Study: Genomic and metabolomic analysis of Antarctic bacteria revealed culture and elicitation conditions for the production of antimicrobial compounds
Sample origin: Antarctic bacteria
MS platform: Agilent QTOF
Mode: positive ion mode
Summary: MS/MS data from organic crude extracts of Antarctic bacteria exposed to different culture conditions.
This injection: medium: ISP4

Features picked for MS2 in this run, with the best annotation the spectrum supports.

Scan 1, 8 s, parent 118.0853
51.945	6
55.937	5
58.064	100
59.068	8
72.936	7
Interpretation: Composition C5H12NO2+; not identified further.
Peaks:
- 58.064 C3H8N+ loss of C2H4O2

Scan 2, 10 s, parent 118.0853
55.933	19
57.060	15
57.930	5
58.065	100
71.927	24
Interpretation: Composition C5H12NO2+; not identified further. Class: Carboxylic acids and derivatives.
Peaks:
- 58.065 C3H8N+ loss of C2H4O2

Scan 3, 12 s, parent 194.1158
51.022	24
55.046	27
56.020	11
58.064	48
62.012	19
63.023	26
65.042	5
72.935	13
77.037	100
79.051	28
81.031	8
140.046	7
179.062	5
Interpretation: Likely formula C11H15NO2 ([M+H]+, ion C11H16NO2+).
Chance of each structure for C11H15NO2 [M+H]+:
- 3,4-Methylenedioxy-N-methylamphetamine (MDMA), CNC(C)Cc1ccc2c(c1)OCO2: 19%
- 1,3-Benzodioxolylbutanamine, CCC(N)Cc1ccc2c(c1)OCO2: 5%
- not listed: 76%
Peaks:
- 51.022 C4H3+ loss of C7H13NO2
- 58.064 C3H8N+ loss of C8H8O2
- 63.023 C5H3+ loss of C6H13NO2
- 77.037 C6H5+ loss of C5H11NO2

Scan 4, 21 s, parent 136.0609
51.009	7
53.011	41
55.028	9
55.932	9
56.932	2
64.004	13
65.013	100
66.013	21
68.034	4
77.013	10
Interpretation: Composition C5H6N5+; not identified further.
Peaks:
- 55.028 C2H3N2+ loss of C3H3N3
- 65.013 C3HN2+ loss of C2H5N3
- 77.013 C4HN2+ loss of CH5N3

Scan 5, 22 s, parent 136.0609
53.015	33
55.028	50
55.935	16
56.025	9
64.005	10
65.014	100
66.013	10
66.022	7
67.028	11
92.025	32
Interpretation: Tentative: Adenine (C5H5N5, [M+H]+), Nc1nc[nH]c2ncnc1-2, or a close isomer. (Organoheterocyclic compounds / Imidazopyrimidines).
Peaks:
- 53.015 C2HN2+ loss of C3H5N3
- 55.028 C2H3N2+ loss of C3H3N3
- 65.014 C3HN2+ loss of C2H5N3
- 67.028 C3H3N2+ loss of C2H3N3
- 92.025 C4H2N3+ loss of CH4N2

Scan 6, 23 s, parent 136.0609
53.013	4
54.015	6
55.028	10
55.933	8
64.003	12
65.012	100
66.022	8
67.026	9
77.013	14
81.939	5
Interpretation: Composition C5H6N5+; not identified further.
Peaks:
- 55.028 C2H3N2+ loss of C3H3N3
- 65.012 C3HN2+ loss of C2H5N3
- 77.013 C4HN2+ loss of CH5N3

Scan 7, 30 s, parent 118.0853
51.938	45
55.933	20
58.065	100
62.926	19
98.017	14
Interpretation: Composition C5H12NO2+; not identified further.
Peaks:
- 58.065 C3H8N+ loss of C2H4O2

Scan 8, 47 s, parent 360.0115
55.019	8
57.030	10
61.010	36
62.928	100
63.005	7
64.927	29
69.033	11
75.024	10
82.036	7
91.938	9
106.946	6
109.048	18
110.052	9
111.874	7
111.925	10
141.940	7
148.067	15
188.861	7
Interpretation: Not annotated.

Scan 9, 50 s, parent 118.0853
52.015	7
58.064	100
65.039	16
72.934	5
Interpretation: Composition C5H12NO2+; not identified further.
Peaks:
- 58.064 C3H8N+ loss of C2H4O2
- 65.039 C5H5+ loss of 2 H2O + NH3

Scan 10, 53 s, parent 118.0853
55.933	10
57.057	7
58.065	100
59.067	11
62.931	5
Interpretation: Composition C5H12NO2+; not identified further.
Peaks:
- 58.065 C3H8N+ loss of C2H4O2

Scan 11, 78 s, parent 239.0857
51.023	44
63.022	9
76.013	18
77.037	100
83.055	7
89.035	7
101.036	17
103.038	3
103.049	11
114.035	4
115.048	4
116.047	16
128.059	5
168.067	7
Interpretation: No annotation.

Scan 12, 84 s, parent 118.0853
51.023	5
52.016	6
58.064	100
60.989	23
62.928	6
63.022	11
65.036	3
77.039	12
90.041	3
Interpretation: Composition C5H12NO2+; not identified further.
Peaks:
- 51.023 C4H3+ loss of CH9NO2
- 58.064 C3H8N+ loss of C2H4O2

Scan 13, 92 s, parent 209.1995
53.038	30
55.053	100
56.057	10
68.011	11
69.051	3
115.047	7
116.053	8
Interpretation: Composition C13H25N2+; not identified further.
Chance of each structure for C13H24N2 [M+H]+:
- N,N'-dicyclohexylmethanimidamide, C(=NC1CCCCC1)NC1CCCCC1: 14%
- not listed: 86%
Peaks:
- 53.038 C4H5+ loss of C9H20N2
- 55.053 C4H7+ loss of C9H18N2

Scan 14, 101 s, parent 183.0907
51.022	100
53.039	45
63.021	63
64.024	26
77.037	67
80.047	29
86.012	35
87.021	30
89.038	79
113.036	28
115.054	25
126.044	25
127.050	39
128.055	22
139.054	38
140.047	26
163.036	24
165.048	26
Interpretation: Likely formula C12H10N2 ([M+H]+, ion C12H11N2+).
Chance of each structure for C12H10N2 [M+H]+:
- 5,10-dihydrophenazine, c1ccc2c(c1)Nc1ccccc1N2: 7%
- 9H-carbazol-3-amine, Nc1ccc2[nH]c3ccccc3c2c1: 5%
- not listed: 88%
Peaks:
- 51.022 C4H3+ loss of C8H8N2
- 53.039 C4H5+ loss of C8H6N2
- 63.021 C5H3+ loss of C7H8N2
- 77.037 C6H5+ loss of C6H6N2
- 89.038 C7H5+ loss of C5H6N2
- 115.054 C9H7+ loss of C3H4N2
- 139.054 C11H7+ loss of CH4N2

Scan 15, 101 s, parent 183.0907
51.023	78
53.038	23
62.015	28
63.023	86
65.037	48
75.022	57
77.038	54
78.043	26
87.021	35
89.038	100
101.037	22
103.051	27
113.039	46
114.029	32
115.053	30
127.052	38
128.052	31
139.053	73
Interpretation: Likely formula C12H10N2 ([M+H]+, ion C12H11N2+).
Chance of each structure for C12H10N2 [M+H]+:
- 5,10-dihydrophenazine, c1ccc2c(c1)Nc1ccccc1N2: 7%
- 9H-carbazol-3-amine, Nc1ccc2[nH]c3ccccc3c2c1: 5%
- not listed: 88%
Peaks:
- 51.023 C4H3+ loss of C8H8N2
- 53.038 C4H5+ loss of C8H6N2
- 63.023 C5H3+ loss of C7H8N2
- 65.037 C5H5+ loss of C7H6N2
- 77.038 C6H5+ loss of C6H6N2
- 89.038 C7H5+ loss of C5H6N2
- 113.039 C9H5+ loss of C3H6N2
- 115.053 C9H7+ loss of C3H4N2
- 139.053 C11H7+ loss of CH4N2

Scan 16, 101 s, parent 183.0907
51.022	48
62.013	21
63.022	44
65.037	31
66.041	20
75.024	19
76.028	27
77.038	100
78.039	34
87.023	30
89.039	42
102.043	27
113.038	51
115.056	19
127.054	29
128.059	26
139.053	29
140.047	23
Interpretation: Likely formula C12H10N2 ([M+H]+, ion C12H11N2+).
Chance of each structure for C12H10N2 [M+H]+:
- 5,10-dihydrophenazine, c1ccc2c(c1)Nc1ccccc1N2: 7%
- 9H-carbazol-3-amine, Nc1ccc2[nH]c3ccccc3c2c1: 5%
- not listed: 88%
Peaks:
- 51.022 C4H3+ loss of C8H8N2
- 63.022 C5H3+ loss of C7H8N2
- 65.037 C5H5+ loss of C7H6N2
- 77.038 C6H5+ loss of C6H6N2
- 89.039 C7H5+ loss of C5H6N2
- 113.038 C9H5+ loss of C3H6N2
- 127.054 C10H7+ loss of C2H4N2
- 139.053 C11H7+ loss of CH4N2

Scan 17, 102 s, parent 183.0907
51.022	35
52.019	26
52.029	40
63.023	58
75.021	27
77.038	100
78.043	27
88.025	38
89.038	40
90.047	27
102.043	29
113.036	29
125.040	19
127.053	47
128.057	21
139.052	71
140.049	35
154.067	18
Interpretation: Likely formula C12H10N2 ([M+H]+, ion C12H11N2+).
Peaks:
- 51.022 C4H3+ loss of C8H8N2
- 52.019 C3H2N+ loss of C9H9N
- 63.023 C5H3+ loss of C7H8N2
- 77.038 C6H5+ loss of C6H6N2
- 89.038 C7H5+ loss of C5H6N2
- 127.053 C10H7+ loss of C2H4N2
- 139.052 C11H7+ loss of CH4N2
- 140.049 C10H6N+ loss of C2H5N

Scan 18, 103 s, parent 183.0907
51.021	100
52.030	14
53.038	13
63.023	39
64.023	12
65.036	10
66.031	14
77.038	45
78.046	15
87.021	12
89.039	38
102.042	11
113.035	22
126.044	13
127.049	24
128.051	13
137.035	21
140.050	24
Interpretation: Likely formula C12H10N2 ([M+H]+, ion C12H11N2+).
Chance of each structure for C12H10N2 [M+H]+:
- 5,10-dihydrophenazine, c1ccc2c(c1)Nc1ccccc1N2: 7%
- 9H-carbazol-3-amine, Nc1ccc2[nH]c3ccccc3c2c1: 5%
- not listed: 88%
Peaks:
- 51.021 C4H3+ loss of C8H8N2
- 53.038 C4H5+ loss of C8H6N2
- 63.023 C5H3+ loss of C7H8N2
- 77.038 C6H5+ loss of C6H6N2
- 89.039 C7H5+ loss of C5H6N2
- 140.050 C10H6N+ loss of C2H5N

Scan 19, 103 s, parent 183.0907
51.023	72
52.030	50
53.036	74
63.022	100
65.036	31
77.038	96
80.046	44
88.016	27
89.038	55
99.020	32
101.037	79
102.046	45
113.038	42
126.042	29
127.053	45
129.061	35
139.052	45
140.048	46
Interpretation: Likely formula C12H10N2 ([M+H]+, ion C12H11N2+).
Chance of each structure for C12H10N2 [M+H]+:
- 5,10-dihydrophenazine, c1ccc2c(c1)Nc1ccccc1N2: 15%
- not listed: 85%
Peaks:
- 51.023 C4H3+ loss of C8H8N2
- 63.022 C5H3+ loss of C7H8N2
- 77.038 C6H5+ loss of C6H6N2
- 89.038 C7H5+ loss of C5H6N2
- 101.037 C8H5+ loss of C4H6N2
- 113.038 C9H5+ loss of C3H6N2
- 127.053 C10H7+ loss of C2H4N2
- 140.048 C10H6N+ loss of C2H5N

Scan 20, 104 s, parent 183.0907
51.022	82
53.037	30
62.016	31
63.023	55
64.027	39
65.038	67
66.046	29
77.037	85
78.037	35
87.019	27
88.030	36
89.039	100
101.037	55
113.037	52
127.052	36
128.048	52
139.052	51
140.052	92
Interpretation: Likely formula C12H10N2 ([M+H]+, ion C12H11N2+).
Chance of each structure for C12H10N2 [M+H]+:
- 5,10-dihydrophenazine, c1ccc2c(c1)Nc1ccccc1N2: 7%
- 9H-carbazol-3-amine, Nc1ccc2[nH]c3ccccc3c2c1: 5%
- not listed: 88%
Peaks:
- 51.022 C4H3+ loss of C8H8N2
- 53.037 C4H5+ loss of C8H6N2
- 63.023 C5H3+ loss of C7H8N2
- 65.038 C5H5+ loss of C7H6N2
- 77.037 C6H5+ loss of C6H6N2
- 89.039 C7H5+ loss of C5H6N2
- 101.037 C8H5+ loss of C4H6N2
- 113.037 C9H5+ loss of C3H6N2
- 128.048 C9H6N+ loss of C3H5N

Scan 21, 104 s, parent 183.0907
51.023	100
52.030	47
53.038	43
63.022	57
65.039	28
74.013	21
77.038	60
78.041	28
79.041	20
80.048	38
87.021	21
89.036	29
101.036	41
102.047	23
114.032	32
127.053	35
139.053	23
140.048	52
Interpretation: Likely formula C12H10N2 ([M+H]+, ion C12H11N2+).
Chance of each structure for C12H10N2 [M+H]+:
- 5,10-dihydrophenazine, c1ccc2c(c1)Nc1ccccc1N2: 7%
- 9H-carbazol-3-amine, Nc1ccc2[nH]c3ccccc3c2c1: 5%
- not listed: 88%
Peaks:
- 51.023 C4H3+ loss of C8H8N2
- 53.038 C4H5+ loss of C8H6N2
- 63.022 C5H3+ loss of C7H8N2
- 65.039 C5H5+ loss of C7H6N2
- 77.038 C6H5+ loss of C6H6N2
- 80.048 C5H6N+ loss of C7H5N
- 127.053 C10H7+ loss of C2H4N2
- 139.053 C11H7+ loss of CH4N2
- 140.048 C10H6N+ loss of C2H5N

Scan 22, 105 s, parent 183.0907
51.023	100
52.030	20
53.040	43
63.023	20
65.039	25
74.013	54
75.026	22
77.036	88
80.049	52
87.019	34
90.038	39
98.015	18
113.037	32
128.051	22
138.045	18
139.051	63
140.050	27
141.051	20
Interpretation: Likely formula C12H10N2 ([M+H]+, ion C12H11N2+).
Chance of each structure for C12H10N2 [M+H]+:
- 5,10-dihydrophenazine, c1ccc2c(c1)Nc1ccccc1N2: 7%
- 9H-carbazol-3-amine, Nc1ccc2[nH]c3ccccc3c2c1: 5%
- not listed: 88%
Peaks:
- 51.023 C4H3+ loss of C8H8N2
- 53.040 C4H5+ loss of C8H6N2
- 63.023 C5H3+ loss of C7H8N2
- 65.039 C5H5+ loss of C7H6N2
- 80.049 C5H6N+ loss of C7H5N
- 113.037 C9H5+ loss of C3H6N2
- 140.050 C10H6N+ loss of C2H5N

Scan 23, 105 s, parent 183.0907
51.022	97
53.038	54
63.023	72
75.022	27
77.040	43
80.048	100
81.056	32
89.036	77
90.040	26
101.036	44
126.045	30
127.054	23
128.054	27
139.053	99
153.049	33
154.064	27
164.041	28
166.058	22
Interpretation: Likely formula C12H10N2 ([M+H]+, ion C12H11N2+).
Chance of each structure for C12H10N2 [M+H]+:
- 5,10-dihydrophenazine, c1ccc2c(c1)Nc1ccccc1N2: 7%
- 9H-carbazol-3-amine, Nc1ccc2[nH]c3ccccc3c2c1: 5%
- not listed: 88%
Peaks:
- 51.022 C4H3+ loss of C8H8N2
- 53.038 C4H5+ loss of C8H6N2
- 63.023 C5H3+ loss of C7H8N2
- 77.040 C6H5+ loss of C6H6N2
- 80.048 C5H6N+ loss of C7H5N
- 127.054 C10H7+ loss of C2H4N2
- 139.053 C11H7+ loss of CH4N2
- 154.064 C11H8N+ loss of CH3N

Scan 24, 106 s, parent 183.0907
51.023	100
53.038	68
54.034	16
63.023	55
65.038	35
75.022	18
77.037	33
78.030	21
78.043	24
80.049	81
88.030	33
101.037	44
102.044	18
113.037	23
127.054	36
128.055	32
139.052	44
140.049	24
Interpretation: Likely formula C12H10N2 ([M+H]+, ion C12H11N2+).
Chance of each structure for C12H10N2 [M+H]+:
- 5,10-dihydrophenazine, c1ccc2c(c1)Nc1ccccc1N2: 25%
- 4-N-phenylcyclohexa-2,5-diene-1,4-diimine, N=C1C=CC(=Nc2ccccc2)C=C1: 4%
- 9H-carbazol-3-amine, Nc1ccc2[nH]c3ccccc3c2c1: 4%
- not listed: 67%
Peaks:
- 51.023 C4H3+ loss of C8H8N2
- 53.038 C4H5+ loss of C8H6N2
- 54.034 C3H4N+ loss of C9H7N
- 63.023 C5H3+ loss of C7H8N2
- 65.038 C5H5+ loss of C7H6N2
- 77.037 C6H5+ loss of C6H6N2
- 80.049 C5H6N+ loss of C7H5N
- 101.037 C8H5+ loss of C4H6N2
- 113.037 C9H5+ loss of C3H6N2
- 127.054 C10H7+ loss of C2H4N2
- 139.052 C11H7+ loss of CH4N2
- 140.049 C10H6N+ loss of C2H5N

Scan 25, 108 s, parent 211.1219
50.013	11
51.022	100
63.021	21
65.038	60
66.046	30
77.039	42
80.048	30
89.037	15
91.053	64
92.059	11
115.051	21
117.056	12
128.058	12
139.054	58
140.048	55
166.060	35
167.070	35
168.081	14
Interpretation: Likely formula C14H14N2 ([M+H]+, ion C14H15N2+).
Chance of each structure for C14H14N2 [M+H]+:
- N,N-diphenylaziridin-1-amine, c1ccc(N(c2ccccc2)N2CC2)cc1: 7%
- 2-ethenyl-1,1-diphenylhydrazine, C=CNN(c1ccccc1)c1ccccc1: 5%
- not listed: 88%
Peaks:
- 51.022 C4H3+ loss of C10H12N2
- 65.038 C5H5+ loss of C9H10N2
- 77.039 C6H5+ loss of C8H10N2
- 80.048 C5H6N+ loss of C9H9N
- 89.037 C7H5+ loss of C7H10N2
- 91.053 C7H7+ loss of C7H8N2
- 139.054 C11H7+ loss of C3H8N2
- 140.048 C10H6N+ loss of C4H9N
- 168.081 C12H10N+ loss of C2H5N

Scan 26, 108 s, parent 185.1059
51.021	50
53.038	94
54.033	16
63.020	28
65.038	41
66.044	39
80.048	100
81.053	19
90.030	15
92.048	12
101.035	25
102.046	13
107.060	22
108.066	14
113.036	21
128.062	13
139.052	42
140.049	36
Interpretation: Likely formula C12H12N2 ([M+H]+, ion C12H13N2+).
Peaks:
- 51.021 C4H3+ loss of C8H10N2
- 53.038 C4H5+ loss of C8H8N2
- 54.033 C3H4N+ loss of C9H9N
- 65.038 C5H5+ loss of C7H8N2
- 80.048 C5H6N+ loss of C7H7N
- 92.048 C6H6N+ loss of C6H7N
- 107.060 C6H7N2+ loss of C6H6
- 140.049 C10H6N+ loss of C2H7N

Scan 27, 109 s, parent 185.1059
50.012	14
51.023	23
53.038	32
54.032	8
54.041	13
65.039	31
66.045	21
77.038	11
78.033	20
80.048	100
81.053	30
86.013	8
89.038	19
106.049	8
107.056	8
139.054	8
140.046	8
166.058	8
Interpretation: Likely formula C12H12N2 ([M+H]+, ion C12H13N2+).
Peaks:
- 51.023 C4H3+ loss of C8H10N2
- 53.038 C4H5+ loss of C8H8N2
- 54.032 C3H4N+ loss of C9H9N
- 65.039 C5H5+ loss of C7H8N2
- 77.038 C6H5+ loss of C6H8N2
- 78.033 C5H4N+ loss of C7H9N
- 80.048 C5H6N+ loss of C7H7N
- 89.038 C7H5+ loss of C5H8N2
- 139.054 C11H7+ loss of CH6N2

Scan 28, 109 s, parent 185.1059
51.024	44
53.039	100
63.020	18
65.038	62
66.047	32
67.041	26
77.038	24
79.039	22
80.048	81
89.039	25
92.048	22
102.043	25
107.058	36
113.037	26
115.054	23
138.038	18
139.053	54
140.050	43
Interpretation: Likely formula C12H12N2 ([M+H]+, ion C12H13N2+).
Peaks:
- 51.024 C4H3+ loss of C8H10N2
- 53.039 C4H5+ loss of C8H8N2
- 65.038 C5H5+ loss of C7H8N2
- 77.038 C6H5+ loss of C6H8N2
- 80.048 C5H6N+ loss of C7H7N
- 89.039 C7H5+ loss of C5H8N2
- 92.048 C6H6N+ loss of C6H7N
- 113.037 C9H5+ loss of C3H8N2
- 115.054 C9H7+ loss of C3H6N2
- 139.053 C11H7+ loss of CH6N2
- 140.050 C10H6N+ loss of C2H7N

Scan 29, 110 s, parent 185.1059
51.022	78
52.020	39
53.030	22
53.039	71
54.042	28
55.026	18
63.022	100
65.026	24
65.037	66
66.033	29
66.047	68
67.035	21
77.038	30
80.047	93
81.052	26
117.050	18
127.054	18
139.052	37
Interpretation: Likely formula C12H12N2 ([M+H]+, ion C12H13N2+).
Peaks:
- 51.022 C4H3+ loss of C8H10N2
- 52.020 C3H2N+ loss of C9H11N
- 53.039 C4H5+ loss of C8H8N2
- 63.022 C5H3+ loss of C7H10N2
- 65.037 C5H5+ loss of C7H8N2
- 66.033 C4H4N+ loss of C8H9N
- 77.038 C6H5+ loss of C6H8N2
- 127.054 C10H7+ loss of C2H6N2
